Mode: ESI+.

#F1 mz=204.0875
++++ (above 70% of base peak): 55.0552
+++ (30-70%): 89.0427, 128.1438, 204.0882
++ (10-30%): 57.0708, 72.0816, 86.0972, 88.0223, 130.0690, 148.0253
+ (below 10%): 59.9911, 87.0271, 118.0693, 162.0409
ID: Ion formula C9H18NS2+; adduct and structure open. RT = 36.6 min.
Peaks:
- 55.0552 C4H7+
- 57.0708 C4H9+
- 72.0816 C4H10N+
- 86.0972 C5H12N+
- 87.0271 C4H7S+
- 88.0223 C3H6NS+
- 89.0427 C4H9S+
- 118.0693 C5H12NS+ (loss of C4H6S)
- 128.1438 C8H18N+ (loss of CS2)
- 130.0690 C6H12NS+ (loss of C3H6S)
- 148.0253 C5H10NS2+ (loss of C4H8)
- 162.0409 C6H12NS2+ (loss of C3H6)
- 204.0882 C9H18NS2+ (precursor)

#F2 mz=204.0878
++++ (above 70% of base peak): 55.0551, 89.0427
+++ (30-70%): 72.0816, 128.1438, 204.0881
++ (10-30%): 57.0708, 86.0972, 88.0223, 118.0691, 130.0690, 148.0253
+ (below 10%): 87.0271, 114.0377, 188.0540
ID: Ion formula C9H18NS2+; adduct and structure open. RT = 36.6 min.
Peaks:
- 55.0551 C4H7+
- 57.0708 C4H9+
- 72.0816 C4H10N+
- 86.0972 C5H12N+
- 87.0271 C4H7S+
- 88.0223 C3H6NS+
- 89.0427 C4H9S+
- 114.0377 C5H8NS+ (loss of C4H10S)
- 118.0691 C5H12NS+ (loss of C4H6S)
- 128.1438 C8H18N+ (loss of CS2)
- 130.0690 C6H12NS+ (loss of C3H6S)
- 148.0253 C5H10NS2+ (loss of C4H8)
- 204.0881 C9H18NS2+ (precursor)

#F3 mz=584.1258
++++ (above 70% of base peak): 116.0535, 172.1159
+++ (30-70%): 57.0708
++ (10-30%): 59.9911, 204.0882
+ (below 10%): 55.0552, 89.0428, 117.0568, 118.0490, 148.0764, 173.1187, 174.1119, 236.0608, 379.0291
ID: Unassigned. RT = 36.4 min

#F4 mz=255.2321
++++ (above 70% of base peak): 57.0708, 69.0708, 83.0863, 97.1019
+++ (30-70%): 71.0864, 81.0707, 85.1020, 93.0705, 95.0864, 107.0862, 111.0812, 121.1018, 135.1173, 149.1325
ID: Ion formula C16H31O2+; adduct and structure open. Class: Fatty Acyls. RT = 36.4 min.
Peaks:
- 57.0708 C4H9+
- 69.0708 C5H9+
- 71.0864 C5H11+
- 81.0707 C6H9+
- 83.0863 C6H11+
- 85.1020 C6H13+
- 93.0705 C7H9+
- 95.0864 C7H11+
- 97.1019 C7H13+
- 107.0862 C8H11+
- 111.0812 C7H11O+
- 121.1018 C9H13+
- 135.1173 C10H15+

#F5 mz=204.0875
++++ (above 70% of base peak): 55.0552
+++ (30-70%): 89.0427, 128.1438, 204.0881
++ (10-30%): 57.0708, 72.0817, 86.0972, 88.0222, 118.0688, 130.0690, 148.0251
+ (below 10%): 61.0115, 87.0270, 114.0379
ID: Ion formula C9H18NS2+; adduct and structure open. RT = 36.7 min.
Peaks:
- 55.0552 C4H7+
- 57.0708 C4H9+
- 72.0817 C4H10N+
- 86.0972 C5H12N+
- 87.0270 C4H7S+
- 88.0222 C3H6NS+
- 89.0427 C4H9S+
- 118.0688 C5H12NS+ (loss of C4H6S)
- 128.1438 C8H18N+ (loss of CS2)
- 130.0690 C6H12NS+ (loss of C3H6S)
- 148.0251 C5H10NS2+ (loss of C4H8)
- 204.0881 C9H18NS2+ (precursor)

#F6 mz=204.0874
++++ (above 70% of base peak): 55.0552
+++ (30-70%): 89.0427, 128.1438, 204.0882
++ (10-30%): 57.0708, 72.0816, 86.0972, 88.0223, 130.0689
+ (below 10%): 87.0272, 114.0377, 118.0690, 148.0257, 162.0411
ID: Ion formula C9H18NS2+; adduct and structure open. RT = 36.7 min.
Peaks:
- 55.0552 C4H7+
- 57.0708 C4H9+
- 72.0816 C4H10N+
- 86.0972 C5H12N+
- 87.0272 C4H7S+
- 88.0223 C3H6NS+
- 89.0427 C4H9S+
- 118.0690 C5H12NS+ (loss of C4H6S)
- 128.1438 C8H18N+ (loss of CS2)
- 130.0689 C6H12NS+ (loss of C3H6S)
- 148.0257 C5H10NS2+ (loss of C4H8)
- 162.0411 C6H12NS2+ (loss of C3H6)
- 204.0882 C9H18NS2+ (precursor)

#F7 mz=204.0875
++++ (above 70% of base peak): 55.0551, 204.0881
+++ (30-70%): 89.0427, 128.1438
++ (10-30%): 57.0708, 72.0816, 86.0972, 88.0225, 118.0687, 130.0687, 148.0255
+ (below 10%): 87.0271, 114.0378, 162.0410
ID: Ion formula C9H18NS2+; adduct and structure open. RT = 36.6 min.
Peaks:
- 55.0551 C4H7+
- 57.0708 C4H9+
- 72.0816 C4H10N+
- 86.0972 C5H12N+
- 88.0225 C3H6NS+
- 89.0427 C4H9S+
- 118.0687 C5H12NS+ (loss of C4H6S)
- 128.1438 C8H18N+ (loss of CS2)
- 130.0687 C6H12NS+ (loss of C3H6S)
- 148.0255 C5H10NS2+ (loss of C4H8)
- 162.0410 C6H12NS2+ (loss of C3H6)
- 204.0881 C9H18NS2+ (precursor)

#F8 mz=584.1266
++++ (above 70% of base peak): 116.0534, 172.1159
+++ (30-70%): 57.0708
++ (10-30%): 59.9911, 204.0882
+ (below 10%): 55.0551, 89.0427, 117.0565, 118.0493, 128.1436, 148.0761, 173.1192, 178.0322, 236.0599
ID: Not annotated. RT = 36.5 min

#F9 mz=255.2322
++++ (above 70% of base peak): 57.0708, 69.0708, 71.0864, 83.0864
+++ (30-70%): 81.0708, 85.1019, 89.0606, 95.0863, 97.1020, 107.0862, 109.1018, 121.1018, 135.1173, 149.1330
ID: Ion formula C16H31O2+; adduct and structure open. Class: Fatty Acyls. RT = 36.4 min.
Peaks:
- 57.0708 C4H9+
- 69.0708 C5H9+
- 71.0864 C5H11+
- 81.0708 C6H9+
- 83.0864 C6H11+
- 85.1019 C6H13+
- 95.0863 C7H11+
- 97.1020 C7H13+
- 107.0862 C8H11+
- 109.1018 C8H13+
- 121.1018 C9H13+
- 135.1173 C10H15+

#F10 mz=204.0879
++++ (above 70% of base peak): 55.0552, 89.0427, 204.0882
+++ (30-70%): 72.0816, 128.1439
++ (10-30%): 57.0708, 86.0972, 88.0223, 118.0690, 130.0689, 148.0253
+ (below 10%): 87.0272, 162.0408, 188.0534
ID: Ion formula C9H18NS2+; adduct and structure open. RT = 36.6 min.
Peaks:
- 55.0552 C4H7+
- 57.0708 C4H9+
- 72.0816 C4H10N+
- 86.0972 C5H12N+
- 87.0272 C4H7S+
- 88.0223 C3H6NS+
- 89.0427 C4H9S+
- 118.0690 C5H12NS+ (loss of C4H6S)
- 128.1439 C8H18N+ (loss of CS2)
- 130.0689 C6H12NS+ (loss of C3H6S)
- 148.0253 C5H10NS2+ (loss of C4H8)
- 162.0408 C6H12NS2+ (loss of C3H6)
- 204.0882 C9H18NS2+ (precursor)

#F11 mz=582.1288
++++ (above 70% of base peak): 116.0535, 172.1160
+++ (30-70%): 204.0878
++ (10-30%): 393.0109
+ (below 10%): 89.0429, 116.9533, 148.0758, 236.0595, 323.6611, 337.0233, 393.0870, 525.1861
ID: Formula only (level 4): ion C25H28NO13S+; adduct uncertain. RT = 36.5 min.
Peaks:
- 89.0429 C4H9S+
- 172.1160 C9H18NS+
- 204.0878 C8H14NO5+
- 236.0595 C8H14NO5S+
- 393.0109 C16H9O12+

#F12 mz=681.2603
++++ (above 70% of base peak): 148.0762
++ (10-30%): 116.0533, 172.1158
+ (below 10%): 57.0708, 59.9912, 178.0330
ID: Unassigned. RT = 36.5 min

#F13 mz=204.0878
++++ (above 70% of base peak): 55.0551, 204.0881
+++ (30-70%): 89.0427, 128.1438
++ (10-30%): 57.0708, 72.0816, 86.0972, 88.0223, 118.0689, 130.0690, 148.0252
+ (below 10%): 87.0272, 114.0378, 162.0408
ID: Ion formula C9H18NS2+; adduct and structure open. RT = 36.7 min.
Peaks:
- 55.0551 C4H7+
- 57.0708 C4H9+
- 72.0816 C4H10N+
- 86.0972 C5H12N+
- 87.0272 C4H7S+
- 88.0223 C3H6NS+
- 89.0427 C4H9S+
- 114.0378 C5H8NS+ (loss of C4H10S)
- 118.0689 C5H12NS+ (loss of C4H6S)
- 128.1438 C8H18N+ (loss of CS2)
- 130.0690 C6H12NS+ (loss of C3H6S)
- 148.0252 C5H10NS2+ (loss of C4H8)
- 162.0408 C6H12NS2+ (loss of C3H6)
- 204.0881 C9H18NS2+ (precursor)

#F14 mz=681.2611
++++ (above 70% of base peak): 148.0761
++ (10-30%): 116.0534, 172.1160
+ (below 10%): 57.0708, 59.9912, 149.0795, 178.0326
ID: Unassigned. RT = 36.3 min

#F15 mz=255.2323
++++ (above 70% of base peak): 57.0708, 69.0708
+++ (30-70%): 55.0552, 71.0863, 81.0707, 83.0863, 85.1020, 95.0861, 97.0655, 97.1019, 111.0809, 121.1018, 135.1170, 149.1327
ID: Ion formula C16H31O2+; adduct and structure open. Class: Fatty Acyls. RT = 36.3 min.
Peaks:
- 55.0552 C4H7+
- 57.0708 C4H9+
- 69.0708 C5H9+
- 71.0863 C5H11+
- 81.0707 C6H9+
- 83.0863 C6H11+
- 85.1020 C6H13+
- 95.0861 C7H11+
- 97.0655 C6H9O+
- 97.1019 C7H13+
- 111.0809 C7H11O+
- 121.1018 C9H13+
- 135.1170 C10H15+

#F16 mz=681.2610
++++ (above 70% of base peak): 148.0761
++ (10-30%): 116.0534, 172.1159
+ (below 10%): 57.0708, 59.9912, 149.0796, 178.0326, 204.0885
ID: No annotation. RT = 36.3 min

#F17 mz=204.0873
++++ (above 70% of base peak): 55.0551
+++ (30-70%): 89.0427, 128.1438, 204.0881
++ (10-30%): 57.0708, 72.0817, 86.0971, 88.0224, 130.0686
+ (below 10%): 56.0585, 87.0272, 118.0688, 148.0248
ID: Ion formula C9H18NS2+; adduct and structure open. RT = 36.7 min.
Peaks:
- 55.0551 C4H7+
- 57.0708 C4H9+
- 72.0817 C4H10N+
- 86.0971 C5H12N+
- 88.0224 C3H6NS+
- 89.0427 C4H9S+
- 118.0688 C5H12NS+ (loss of C4H6S)
- 128.1438 C8H18N+ (loss of CS2)
- 130.0686 C6H12NS+ (loss of C3H6S)
- 148.0248 C5H10NS2+ (loss of C4H8)
- 204.0881 C9H18NS2+ (precursor)

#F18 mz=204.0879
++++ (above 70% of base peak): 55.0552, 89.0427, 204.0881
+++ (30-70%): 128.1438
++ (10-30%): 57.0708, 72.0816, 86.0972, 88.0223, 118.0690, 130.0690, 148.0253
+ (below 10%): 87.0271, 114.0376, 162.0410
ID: Ion formula C9H18NS2+; adduct and structure open. RT = 36.7 min.
Peaks:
- 55.0552 C4H7+
- 57.0708 C4H9+
- 72.0816 C4H10N+
- 86.0972 C5H12N+
- 87.0271 C4H7S+
- 88.0223 C3H6NS+
- 89.0427 C4H9S+
- 114.0376 C5H8NS+ (loss of C4H10S)
- 118.0690 C5H12NS+ (loss of C4H6S)
- 128.1438 C8H18N+ (loss of CS2)
- 130.0690 C6H12NS+ (loss of C3H6S)
- 148.0253 C5H10NS2+ (loss of C4H8)
- 162.0410 C6H12NS2+ (loss of C3H6)
- 204.0881 C9H18NS2+ (precursor)

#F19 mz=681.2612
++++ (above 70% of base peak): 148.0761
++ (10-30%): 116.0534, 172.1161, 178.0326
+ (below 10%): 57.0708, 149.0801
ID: No annotation. RT = 36.4 min

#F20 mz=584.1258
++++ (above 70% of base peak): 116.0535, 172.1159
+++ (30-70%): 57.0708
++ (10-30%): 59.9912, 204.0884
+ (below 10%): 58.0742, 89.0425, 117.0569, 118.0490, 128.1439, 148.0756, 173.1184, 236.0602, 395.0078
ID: Not annotated. RT = 36.4 min

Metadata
Source given for the study: environmental samples
Material: fracking fluid
Method: hydroxyl derivatization
Study: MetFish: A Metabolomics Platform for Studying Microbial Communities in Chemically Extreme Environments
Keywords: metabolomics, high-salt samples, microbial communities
